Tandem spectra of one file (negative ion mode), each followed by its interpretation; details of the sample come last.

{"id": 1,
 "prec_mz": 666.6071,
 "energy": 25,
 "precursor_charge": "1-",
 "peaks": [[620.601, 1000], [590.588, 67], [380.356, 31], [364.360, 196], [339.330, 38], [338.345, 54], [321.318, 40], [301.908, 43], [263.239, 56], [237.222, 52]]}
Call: Ion formula C41H80NO5-; adduct and structure open. Likely class: Sphingolipids. Elutes at 850 s.
Assigned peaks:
- 620.601 = C40H78NO3- (loss of CH2O2)
- 364.360 = C24H46NO-
- 321.318 = C22H41O-
- 263.239 = C18H31O-
- 237.222 = C16H29O-

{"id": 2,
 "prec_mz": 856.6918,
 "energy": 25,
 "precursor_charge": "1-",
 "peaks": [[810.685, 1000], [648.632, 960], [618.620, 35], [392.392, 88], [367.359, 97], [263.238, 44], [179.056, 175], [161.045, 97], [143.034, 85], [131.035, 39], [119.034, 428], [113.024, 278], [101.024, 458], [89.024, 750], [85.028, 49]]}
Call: Ion formula C49H94NO10-; adduct and structure open. Elutes at 854 s.
Assigned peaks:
- 810.685 = C48H92NO8- (loss of CH2O2)
- 648.632 = C42H82NO3-
- 367.359 = C24H47O2-
- 263.238 = C18H31O-
- 179.056 = C6H11O6-
- 119.034 = C4H7O4-

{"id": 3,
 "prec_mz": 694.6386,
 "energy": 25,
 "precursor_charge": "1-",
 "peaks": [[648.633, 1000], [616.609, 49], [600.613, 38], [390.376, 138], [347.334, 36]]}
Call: Ion formula C43H84NO5-; adduct and structure open. Elutes at 869 s.
Assigned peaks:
- 648.633 = C42H82NO3- (loss of CH2O2)
- 390.376 = C26H48NO-

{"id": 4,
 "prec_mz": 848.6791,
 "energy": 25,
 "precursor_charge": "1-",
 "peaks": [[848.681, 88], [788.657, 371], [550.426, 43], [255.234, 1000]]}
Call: Likely formula C46H94NO7P ([M+HCOO]-, ion C47H95NO9P-). Elutes at 870 s.
Assigned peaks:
- 848.681 = C47H95NO9P- (precursor)
- 788.657 = C45H91NO7P- (loss of C2H4O2)
- 550.426 = C29H61NO6P-
- 255.234 = C16H31O2-

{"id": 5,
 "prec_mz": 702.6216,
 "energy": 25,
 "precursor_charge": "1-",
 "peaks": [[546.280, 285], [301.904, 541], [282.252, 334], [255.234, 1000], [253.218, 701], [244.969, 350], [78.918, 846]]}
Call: No confident match or formula. Elutes at 873 s.

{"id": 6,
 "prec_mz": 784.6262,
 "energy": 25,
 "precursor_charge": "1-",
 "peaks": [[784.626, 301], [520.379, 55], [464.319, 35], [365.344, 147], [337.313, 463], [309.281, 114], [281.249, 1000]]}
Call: Likely formula C45H88NO7P ([M-H]-, ion C45H87NO7P-). Elutes at 879 s.
Assigned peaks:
- 784.626 = C45H87NO7P- (precursor)
- 520.379 = C27H55NO6P-
- 365.344 = C24H45O2-
- 337.313 = C22H41O2-
- 309.281 = C20H37O2-
- 281.249 = C18H33O2-

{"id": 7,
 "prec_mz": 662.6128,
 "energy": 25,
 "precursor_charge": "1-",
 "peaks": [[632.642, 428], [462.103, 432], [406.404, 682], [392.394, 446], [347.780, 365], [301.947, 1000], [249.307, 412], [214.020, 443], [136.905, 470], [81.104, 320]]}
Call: Unknown. Elutes at 880 s.

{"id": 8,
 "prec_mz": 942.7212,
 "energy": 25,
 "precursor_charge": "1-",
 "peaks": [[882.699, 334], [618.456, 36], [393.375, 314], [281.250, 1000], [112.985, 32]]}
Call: Level 3: PC 18:1_26:1 | C52H100NO8P | [M+HCOO]-. Elutes at 887 s.
Assigned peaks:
- 882.699 = C51H97NO8P- (loss of C2H4O2)
- 393.375 = C26H49O2-
- 281.250 = C18H33O2-

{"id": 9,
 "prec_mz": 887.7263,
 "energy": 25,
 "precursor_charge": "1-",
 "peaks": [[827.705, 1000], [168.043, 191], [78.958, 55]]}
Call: [M+HCOO]- of SM 44:1;O2, C49H99N2O6P. Elutes at 891 s.
Assigned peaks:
- 827.705 = C48H96N2O6P- (loss of C2H4O2)
- 168.043 = C4H11NO4P-

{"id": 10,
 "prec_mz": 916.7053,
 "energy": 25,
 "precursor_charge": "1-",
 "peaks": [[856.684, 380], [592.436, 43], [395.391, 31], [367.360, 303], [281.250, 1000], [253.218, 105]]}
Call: [M+HCOO]- of PC 18:1_24:0, C50H98NO8P (rule-based lipid annotation). Chain lengths come from the fragments; sn-positions and double-bond positions are open. Elutes at 891 s.
Assigned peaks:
- 856.684 = C49H95NO8P- (loss of C2H4O2)
- 592.436 = C31H63NO7P-
- 367.360 = C24H47O2-
- 281.250 = C18H33O2-
- 253.218 = C16H29O2-

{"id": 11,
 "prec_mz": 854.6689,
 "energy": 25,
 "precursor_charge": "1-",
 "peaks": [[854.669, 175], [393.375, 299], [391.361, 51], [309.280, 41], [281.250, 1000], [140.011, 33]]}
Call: Level 3: PE 18:1_26:1 | C49H94NO8P | [M-H]-. Elutes at 899 s.
Assigned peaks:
- 854.669 = C49H93NO8P- (precursor)
- 393.375 = C26H49O2-
- 281.250 = C18H33O2-

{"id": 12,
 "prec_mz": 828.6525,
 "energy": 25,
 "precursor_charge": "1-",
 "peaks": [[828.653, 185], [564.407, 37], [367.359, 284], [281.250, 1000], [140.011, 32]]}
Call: Head-group and chain ions give phosphatidylethanolamine: PE 18:1_24:0, C47H92NO8P, [M-H]-. Elutes at 905 s.
Assigned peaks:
- 828.653 = C47H91NO8P- (precursor)
- 367.359 = C24H47O2-
- 281.250 = C18H33O2-

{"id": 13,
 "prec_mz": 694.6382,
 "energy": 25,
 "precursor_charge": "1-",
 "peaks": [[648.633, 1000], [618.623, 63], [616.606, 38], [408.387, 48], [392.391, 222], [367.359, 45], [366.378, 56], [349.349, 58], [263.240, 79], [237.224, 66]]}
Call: Ion formula C43H84NO5-; adduct and structure open. Elutes at 907 s.
Assigned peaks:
- 648.633 = C42H82NO3- (loss of CH2O2)
- 618.623 = C41H80NO2- (loss of C2H4O3)
- 408.387 = C26H50NO2-
- 392.391 = C26H50NO-
- 367.359 = C24H47O2-
- 349.349 = C24H45O-
- 263.240 = C18H31O-
- 237.224 = C16H29O-

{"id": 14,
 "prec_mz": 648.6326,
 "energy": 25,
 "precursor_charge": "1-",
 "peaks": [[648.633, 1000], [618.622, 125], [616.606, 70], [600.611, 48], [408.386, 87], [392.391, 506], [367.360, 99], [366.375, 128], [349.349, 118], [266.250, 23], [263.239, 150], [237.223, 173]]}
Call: Lipid Cer 42:1;O2 (C42H83NO3, [M-H]-), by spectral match. Elutes at 911 s.
Assigned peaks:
- 648.633 = C42H82NO3- (precursor)
- 408.386 = C26H50NO2-
- 392.391 = C26H50NO-
- 367.360 = C24H47O2-
- 366.375 = C24H48NO-
- 349.349 = C24H45O-
- 266.250 = C17H32NO-
- 263.239 = C18H31O-
- 237.223 = C16H29O-

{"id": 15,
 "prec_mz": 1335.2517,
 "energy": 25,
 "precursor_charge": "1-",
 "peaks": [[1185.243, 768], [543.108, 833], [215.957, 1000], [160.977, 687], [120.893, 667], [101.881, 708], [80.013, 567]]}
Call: Unknown. Elutes at 914 s.

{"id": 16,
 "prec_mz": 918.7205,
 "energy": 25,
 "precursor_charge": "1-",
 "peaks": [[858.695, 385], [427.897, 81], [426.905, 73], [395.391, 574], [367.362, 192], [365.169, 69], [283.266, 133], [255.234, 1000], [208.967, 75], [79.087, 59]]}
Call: Level 3: PC 16:0_26:0 | C50H100NO8P | [M+HCOO]-. Elutes at 934 s.
Assigned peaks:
- 395.391 = C26H51O2-
- 255.234 = C16H31O2-

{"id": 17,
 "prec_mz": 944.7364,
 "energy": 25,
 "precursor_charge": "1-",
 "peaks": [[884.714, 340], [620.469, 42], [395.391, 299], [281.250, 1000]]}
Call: Fragments are those of a phosphatidylcholine. Mass fits PC 18:1_26:0, C52H102NO8P, as [M+HCOO]-. Elutes at 940 s.
Assigned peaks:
- 884.714 = C51H99NO8P- (loss of C2H4O2)
- 620.469 = C33H67NO7P-
- 395.391 = C26H51O2-
- 281.250 = C18H33O2-

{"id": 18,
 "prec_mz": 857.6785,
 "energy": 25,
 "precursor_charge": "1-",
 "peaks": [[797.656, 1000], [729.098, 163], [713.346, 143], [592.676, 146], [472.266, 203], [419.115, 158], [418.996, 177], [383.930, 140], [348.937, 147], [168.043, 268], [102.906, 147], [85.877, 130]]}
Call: sphingomyelin; SM 42:2;O2; C47H93N2O6P; [M+HCOO]-. Elutes at 973 s.
Assigned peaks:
- 797.656 = C46H90N2O6P- (loss of C2H4O2)
- 168.043 = C4H11NO4P-

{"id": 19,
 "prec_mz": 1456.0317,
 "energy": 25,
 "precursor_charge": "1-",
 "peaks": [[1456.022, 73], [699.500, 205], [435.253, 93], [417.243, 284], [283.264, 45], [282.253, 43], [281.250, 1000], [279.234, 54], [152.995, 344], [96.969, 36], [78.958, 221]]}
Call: No confident match or formula. Elutes at 1034 s.

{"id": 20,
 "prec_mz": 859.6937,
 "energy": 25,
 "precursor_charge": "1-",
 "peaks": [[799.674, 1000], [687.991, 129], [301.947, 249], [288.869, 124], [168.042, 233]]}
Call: sphingomyelin; SM 42:1;O2; C47H95N2O6P; [M+HCOO]-. Sum composition; the individual chains are not resolved. Elutes at 1041 s.
Assigned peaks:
- 799.674 = C46H92N2O6P- (loss of C2H4O2)
- 168.042 = C8H8O4-•

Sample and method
Sample origin: Homo sapiens
MS platform: ABI Sciex 6600 TripleTOF
Study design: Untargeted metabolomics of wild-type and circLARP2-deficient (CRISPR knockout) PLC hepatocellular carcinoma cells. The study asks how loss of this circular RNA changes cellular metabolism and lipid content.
Genotype: circLARP2 knockout
Strain: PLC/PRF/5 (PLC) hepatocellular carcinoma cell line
Material: Cultured cells
This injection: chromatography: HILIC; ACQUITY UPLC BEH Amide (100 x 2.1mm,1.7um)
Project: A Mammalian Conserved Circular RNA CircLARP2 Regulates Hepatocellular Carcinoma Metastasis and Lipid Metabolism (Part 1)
